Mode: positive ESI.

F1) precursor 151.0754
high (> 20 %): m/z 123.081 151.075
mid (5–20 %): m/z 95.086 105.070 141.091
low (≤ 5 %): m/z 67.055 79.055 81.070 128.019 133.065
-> Ion formula C9H11O2+; adduct and structure open. Confidence 1.00. Retention 233 s.
Assigned peaks: 95.086 C7H11+; 105.070 C8H9+; 123.081 C8H11O+; 151.075 C9H11O2+ (precursor)

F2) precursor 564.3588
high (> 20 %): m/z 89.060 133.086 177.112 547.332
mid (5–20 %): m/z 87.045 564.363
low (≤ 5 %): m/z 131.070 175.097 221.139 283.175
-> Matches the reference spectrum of dodecaethylene glycol. Formula C24H50O13, ion [M+NH4]+, structure OCCOCCOCCOCCOCCOCCOCCOCCOCCOCCOCCOCCO. Regioisomers cannot be ruled out by MS2. (Organic oxygen compounds > Organooxygen compounds). Retention 234 s.
Assigned peaks: 87.045 C4H7O2+; 89.060 C4H9O2+ (piece *CCOCCO); 131.070 C6H11O3+; 133.086 C6H13O3+ (piece *CCOCCOCCO); 175.097 C8H15O4+; 177.112 C8H17O4+ (piece *CCOCCOCCOCCO); 221.139 C10H21O5+ (piece *CCOCCOCCOCCOCCO); 547.332 C24H51O13+; 564.363 C24H54NO13+ (precursor)

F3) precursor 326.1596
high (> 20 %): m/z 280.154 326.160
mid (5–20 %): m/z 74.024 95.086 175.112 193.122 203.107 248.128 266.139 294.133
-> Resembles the [M+H]+ spectrum of 3-Pyrrolidineacetic acid, 2-carboxy-4-[(1Z,3E,5R)-5-carboxy-1-methyl-1,3-hexadien-1-yl]-, (2S,3S,4S)- (CC(=CC=CC(C)C(=O)O)C1CNC(C(=O)O)C1CC(=O)O, m/z 312.1442); the precursor differs by +CH2. Formula C16H23NO6, [M+H]+. The scaffold is a hypothesis. Retention 234 s.
Assigned peaks: 95.086 C7H11+; 175.112 C12H15O+; 193.122 C12H17O2+; 203.107 C13H15O2+; 248.128 C14H18NO3+; 266.139 C14H20NO4+; 280.154 C15H22NO4+; 326.160 C16H24NO6+ (precursor)

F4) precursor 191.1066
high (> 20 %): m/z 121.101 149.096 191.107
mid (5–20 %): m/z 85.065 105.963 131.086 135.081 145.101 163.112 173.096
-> Ion formula C12H15O2+; adduct and structure open. Confidence 1.00. Retention 235 s.
Assigned peaks: 85.065 C5H9O+; 121.101 C9H13+; 131.086 C10H11+; 135.081 C9H11O+; 145.101 C11H13+; 149.096 C10H13O+; 163.112 C11H15O+; 173.096 C12H13O+; 191.107 C12H15O2+ (precursor)

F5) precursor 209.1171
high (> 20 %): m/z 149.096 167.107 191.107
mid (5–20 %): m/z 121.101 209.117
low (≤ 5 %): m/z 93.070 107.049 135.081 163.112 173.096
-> Ion formula C12H17O3+; adduct and structure open. Confidence 1.00. Retention 235 s.
Assigned peaks: 121.101 C9H13+; 135.081 C9H11O+; 149.096 C10H13O+; 163.112 C11H15O+; 167.107 C10H15O2+; 173.096 C12H13O+; 191.107 C12H15O2+; 209.117 C12H17O3+ (precursor)

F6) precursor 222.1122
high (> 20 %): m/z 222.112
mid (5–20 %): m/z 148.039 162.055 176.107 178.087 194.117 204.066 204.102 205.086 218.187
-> Ion formula C12H16NO3+; adduct and structure open. Confidence 0.99. Retention 238 s.
Assigned peaks: 148.039 C8H6NO2+; 162.055 C9H8NO2+; 176.107 C11H14NO+; 178.087 C10H12NO2+; 194.117 C11H16NO2+; 204.102 C12H14NO2+; 205.086 C12H13O3+; 222.112 C12H16NO3+ (precursor)

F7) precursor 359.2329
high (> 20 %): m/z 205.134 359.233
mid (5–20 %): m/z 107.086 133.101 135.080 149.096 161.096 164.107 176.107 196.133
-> Ion formula C21H31N2O3+; adduct and structure open. Confidence 0.93. Retention 239 s.
Assigned peaks: 107.086 C8H11+; 133.101 C10H13+; 135.080 C9H11O+; 149.096 C10H13O+; 161.096 C11H13O+; 164.107 C10H14NO+; 176.107 C11H14NO+; 196.133 C11H18NO2+; 205.134 C12H17N2O+; 359.233 C21H31N2O3+ (precursor)

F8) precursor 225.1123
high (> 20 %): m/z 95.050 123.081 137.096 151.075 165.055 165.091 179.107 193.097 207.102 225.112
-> Ion formula C12H17O4+; adduct and structure open. Confidence 1.00. Retention 241 s.
Assigned peaks: 95.050 C6H7O+; 123.081 C8H11O+; 137.096 C9H13O+; 151.075 C9H11O2+; 165.055 C9H9O3+; 165.091 C10H13O2+; 179.107 C11H15O2+; 207.102 C12H15O3+; 225.112 C12H17O4+ (precursor)

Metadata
Source given for the study: environmental samples
Run details: material: marine dissolved organic matter, PPL extract; extract: PPL solid-phase extraction; method: laboratory 8
Study: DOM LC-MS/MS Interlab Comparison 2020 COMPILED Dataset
